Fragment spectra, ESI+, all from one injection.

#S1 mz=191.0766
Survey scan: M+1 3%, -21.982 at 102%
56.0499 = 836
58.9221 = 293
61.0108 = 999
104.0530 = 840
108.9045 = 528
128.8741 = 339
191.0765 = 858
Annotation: Not annotated. Retention 17.0 min. CE 53.

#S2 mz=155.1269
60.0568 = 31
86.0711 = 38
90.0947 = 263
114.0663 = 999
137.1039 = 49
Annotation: Unknown. Retention 16.9 min. CE 53.

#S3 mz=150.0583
56.0498 = 908 C3H6N+ (loss of C2H6O2S)
61.0109 = 999 C2H5S+ (loss of C3H7NO2)
66.9471 = 153
92.0019 = 241
102.0553 = 384 C4H8NO2+ (loss of CH4S)
104.0529 = 722 C4H10NS+ (loss of CH2O2)
133.0319 = 428 C5H9O2S+ (loss of NH3)
Annotation: Methionine, C5H11NO2S, [M+H]+, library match (level 2). SMILES CSCCC(N)C(=O)O. Class: Organic acids and derivatives / Carboxylic acids and derivatives. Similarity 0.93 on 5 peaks. Retention 17.0 min. CE 53.

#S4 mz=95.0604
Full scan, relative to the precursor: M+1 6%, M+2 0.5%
54.0343 = 999 C3H4N+ (loss of C2H3N)
95.0606 = 33 C5H7N2+ (precursor)
Annotation: Composition C5H7N2+; not identified further. Possibly formed in the source. Retention 17.0 min. CE 53.

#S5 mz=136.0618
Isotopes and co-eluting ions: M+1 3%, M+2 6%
84.0642 = 43
91.0543 = 61
92.0042 = 108
92.0245 = 94 C4H2N3+ (loss of CH4N2)
119.0356 = 252 C5H3N4+ (loss of NH3)
136.0620 = 999 C5H6N5+ (precursor)
Annotation: Composition C5H6N5+; not identified further. Likely class: Imidazopyrimidines. Retention 17.0 min. CE 53.

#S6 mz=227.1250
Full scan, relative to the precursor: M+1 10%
86.0715 = 44 C3H8N3+
92.0007 = 34
110.0712 = 117 C5H8N3+
114.0663 = 999 C4H8N3O+
174.8886 = 39
212.9094 = 31
Annotation: Composition C8H15N6O2+; not identified further. Retention 17.0 min. CE 53.

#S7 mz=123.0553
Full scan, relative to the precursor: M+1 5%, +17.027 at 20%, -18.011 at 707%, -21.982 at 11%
53.0391 = 54 C4H5+ (loss of C2H2N2O)
68.0240 = 56
80.0494 = 416 C5H6N+ (loss of HNCO)
95.0605 = 75 C5H7N2+ (loss of CO)
96.0447 = 159 C5H6NO+ (loss of HCN)
103.0853 = 60
115.0563 = 54
123.0554 = 999 C6H7N2O+ (precursor)
Annotation: Composition C6H7N2O+; not identified further. Likely class: Pyridines and derivatives. Retention 17.0 min. CE 53.

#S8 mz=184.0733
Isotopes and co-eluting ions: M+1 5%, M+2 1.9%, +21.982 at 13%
56.0499 = 76 C3H6N+
58.0655 = 72 C3H8N+
60.0229 = 43
60.0811 = 193 C3H10N+
71.0732 = 332
86.0965 = 771 C5H12N+ (loss of H3PO4)
98.9843 = 724 H4O4P+ (loss of C5H11N)
120.0509 = 48
125.0001 = 655 C2H6O4P+ (loss of C3H9N)
184.0735 = 999 C5H15NO4P+ (precursor)
Annotation: Composition C5H15NO4P+; not identified further. Retention 17.0 min. CE 53.

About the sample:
Mass spectrometer: Thermo Q Exactive Orbitrap
Preparation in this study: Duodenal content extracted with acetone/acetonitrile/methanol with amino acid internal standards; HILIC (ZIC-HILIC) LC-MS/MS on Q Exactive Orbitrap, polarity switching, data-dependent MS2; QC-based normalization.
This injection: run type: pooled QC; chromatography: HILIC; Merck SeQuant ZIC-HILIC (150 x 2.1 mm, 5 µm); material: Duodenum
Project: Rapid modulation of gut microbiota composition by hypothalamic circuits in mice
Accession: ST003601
